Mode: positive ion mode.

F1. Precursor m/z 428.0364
# ++++ (50-100%)
136.063 [C5H6N5+]
# ++ (4-15%)
119.036 97.031 428.034 137.062 178.074 [C7H8N5O+] 118.096 326.876 200.941 201.869 209.025
# + (0-4%)
159.069 250.093 119.083 180.012 200.990 283.934 397.806 109.052 196.986 225.024 148.045
ID: [M+H]+ of C10H15N5O10P2: Adenosine 5'-diphosphate, Nc1ncnc2c1ncn2C1OC(COP(=O)(O)OP(=O)(O)O)C(O)C1O, or an isomer much like it. Class: Purine nucleotides. Elutes at 1.9 min.
Chance of each structure for C10H15N5O10P2 [M+H]+: Adenosine 5'-diphosphate, Nc1ncnc2c1ncn2C1OC(COP(=O)(O)OP(=O)(O)O)C(O)C1O, p=46%; NC1N=CN=C2N(C3OC(COP(=O)(O)OP(=O)(O)O)C(O)C3O)C3=NC231, p=9%; Adenosine 3',5'-diphosphate, Nc1ncnc2c1ncn2C1OC(COP(=O)(O)O)C(OP(=O)(O)O)C1O, p=5%; N=c1ncn(P(=O)(O)O)c2c1ncn2C1OC(COP(=O)(O)O)C(O)C1O, p=3%; other, p=37%

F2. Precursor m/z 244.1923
# ++++ (50-100%)
226.182 [C13H24NO2+ (H2O lost)]
# +++ (15-50%)
83.086 [C6H11+] 81.072 180.176 [C12H22N+ (CH2O2 + H2O lost)] 107.088 [C8H11+] 114.091 121.101 [C9H13+] 97.101
# ++ (4-15%)
93.070 [C7H9+] 198.184 95.088 [C7H11+] 227.186 100.079 131.083 124.113 [C8H14N+] 123.118 [C9H15+] 79.054 [C6H7+] 138.131 173.134 [C13H17+ (H9NO3 lost)] 97.064 91.055 [C7H7+] 98.099
ID: C13H26NO3+; most likely C13H25NO3 as [M+H]+. No structure assigned. Class: Fatty Acyls. Elutes at 2.7 min.
Chance of each structure for C13H25NO3 [M+H]+: 13-amino-13-oxotridecanoic acid, NC(=O)CCCCCCCCCCCC(=O)O (in silico), p=21%; other, p=79%

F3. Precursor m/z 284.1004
# ++++ (50-100%)
152.059 [C5H6N5O+]
# +++ (15-50%)
153.042 [C5H5N4O2+] 110.037 [C4H4N3O+] 135.028
# ++ (4-15%)
188.927 128.048 190.924 206.930 152.036 [C7H6NO3+] 171.928
# + (0-4%)
84.084 109.055 190.971 211.041 170.897 130.065 136.064 86.010 134.977 109.000 128.958 193.963
ID: C10H14N5O5+; most likely C10H13N5O5 as [M+H]+. No structure assigned. Class: Purine nucleosides. Elutes at 0.6 min.
Chance of each structure for C10H13N5O5 [M+H]+: Guanosine, Nc1nc2c(ncn2C2OC(CO)C(O)C2O)c(=O)[nH]1, p=41%; other, p=59%

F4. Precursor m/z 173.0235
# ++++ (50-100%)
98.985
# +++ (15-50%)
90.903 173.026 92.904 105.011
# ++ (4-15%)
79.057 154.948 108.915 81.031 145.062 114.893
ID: No annotation. Elutes at 0.5 min.

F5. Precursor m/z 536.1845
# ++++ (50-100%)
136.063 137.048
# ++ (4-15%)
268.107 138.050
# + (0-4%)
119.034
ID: Unknown. Elutes at 0.6 min.

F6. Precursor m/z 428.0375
# ++++ (50-100%)
136.063
# +++ (15-50%)
428.037 [C10H16N5O10P2+ precursor] 137.067 84.047 [C4H6NO+]
# ++ (4-15%)
190.963 89.025 [C3H5O3+] 280.993 127.091 343.879 256.103 319.828 160.008 172.066 165.037 272.997 285.974 84.082 [C5H10N+] 94.041 [C4H4N3+] 122.071 128.992 176.993 92.053
ID: [M+H]+ of C10H15N5O10P2: Adenosine 3',5'-diphosphate, Nc1ncnc2c1ncn2C1OC(COP(=O)(O)O)C(OP(=O)(O)O)C1O, or an isomer much like it. Class: Purine nucleotides. Elutes at 0.8 min.
Chance of each structure for C10H15N5O10P2 [M+H]+: Adenosine 5'-diphosphate, Nc1ncnc2c1ncn2C1OC(COP(=O)(O)OP(=O)(O)O)C(O)C1O, p=30%; Adenosine 3',5'-diphosphate, Nc1ncnc2c1ncn2C1OC(COP(=O)(O)O)C(OP(=O)(O)O)C1O, p=11%; Nc1ncnc2c1ncn2C1OC(COP(=O)(O)O)C(O)(P(=O)(O)O)C1O, p=5%; N=c1ncn(P(=O)(O)O)c2c1ncn2C1OC(COP(=O)(O)O)C(O)C1O, p=3%; other, p=51%

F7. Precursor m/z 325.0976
# ++++ (50-100%)
142.062 [C5H8N3O2+] 108.047 [C6H6NO+] 92.050 [C6H6N+]
# +++ (15-50%)
156.012 [C6H6NO2S+] 81.072 325.098 [C13H17N4O4S+ precursor] 110.064 75.057 [C2H7N2O+] 80.055 174.041 155.057 [C5H7N4O2+] 173.058 [C6H9N2O4+] 170.093 135.047
# ++ (4-15%)
124.115 [C8H14N+] 79.055 [C6H7+] 131.085 184.076 190.141 130.082 232.043 305.075
ID: Composition C13H17N4O4S+; not identified further. Class: Benzene and substituted derivatives. Elutes at 2.7 min.

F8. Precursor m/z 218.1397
# ++++ (50-100%)
85.030 [C4H5O2+]
# +++ (15-50%)
218.137
# ++ (4-15%)
113.061 [C6H9O2+] 201.925 202.980 188.926 83.051 154.940 152.910 172.959 170.915 101.060 [C5H9O2+] 108.082 [C7H10N+] 123.026 177.002 86.096 173.086 86.030 188.904 86.061 [C4H8NO+] 155.068 198.971
ID: Composition C10H20NO4+; not identified further. Elutes at 0.6 min.

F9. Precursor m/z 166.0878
# ++++ (50-100%)
120.083 [C8H10N+ phenylalanine immonium]
# +++ (15-50%)
103.056 [C8H7+ (CH5NO2 lost)] 95.051 [C6H7O+ (C3H5NO lost)]
# ++ (4-15%)
121.084 91.055 [C7H7+ benzyl/tropylium] 79.057 93.074
# + (0-4%)
123.044 84.959 166.089 [C9H12NO2+ precursor] 105.042 149.061 107.048 81.036 119.079 131.045
ID: Phenylalanine, C9H11NO2, [M+H]+, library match (level 2). SMILES NC(Cc1ccccc1)C(=O)O. (Carboxylic acids and derivatives). Elutes at 0.5 min.

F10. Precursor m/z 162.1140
# ++++ (50-100%)
162.114 [C7H16NO3+ precursor]
# +++ (15-50%)
85.030 [C4H5O2+ (C3H11NO lost)] 103.041 [C4H7O3+ (C3H9N lost)] 102.093 [C5H12NO+ (C2H4O2 lost)]
# + (0-4%)
86.032 104.046
ID: Composition C7H16NO3+; not identified further. Class: Organonitrogen compounds. Elutes at 0.3 min.

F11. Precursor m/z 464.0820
# ++++ (50-100%)
252.073 162.079 [C7H8N5+] 136.064 192.054
# +++ (15-50%)
188.059 234.064 148.062 [C5H10NO4+] 97.030 [C5H5O2+] 84.045 [C4H6NO+]
# ++ (4-15%)
206.071 [C6H13N3O3P+] 163.081 253.079 110.075 135.068 137.050 98.986 86.098 [C5H12N+] 76.024 120.083 127.032 162.025 126.024
ID: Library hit: 2-[[9-[(2S,3S,4R,5R)-3,4-dihydroxy-5-(phosphonooxymethyl)oxolan-2-yl]purin-6-yl]amino]butanedioic acid; C14H18N5O11P; [M+H]+; O=C(O)CC(Nc1ncnc2c1ncn2C1OC(COP(=O)(O)O)C(O)C1O)C(=O)O. (Nucleosides, nucleotides, and analogues / Purine nucleotides). Elutes at 2.2 min.

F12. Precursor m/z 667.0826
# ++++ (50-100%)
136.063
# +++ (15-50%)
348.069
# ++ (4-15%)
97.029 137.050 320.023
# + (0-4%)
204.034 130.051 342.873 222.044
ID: Not annotated. Elutes at 0.7 min.

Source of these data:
Source: Mus musculus
Acquired on: maXis
Run details: health: uninfected control; material: heart tissue
Dataset: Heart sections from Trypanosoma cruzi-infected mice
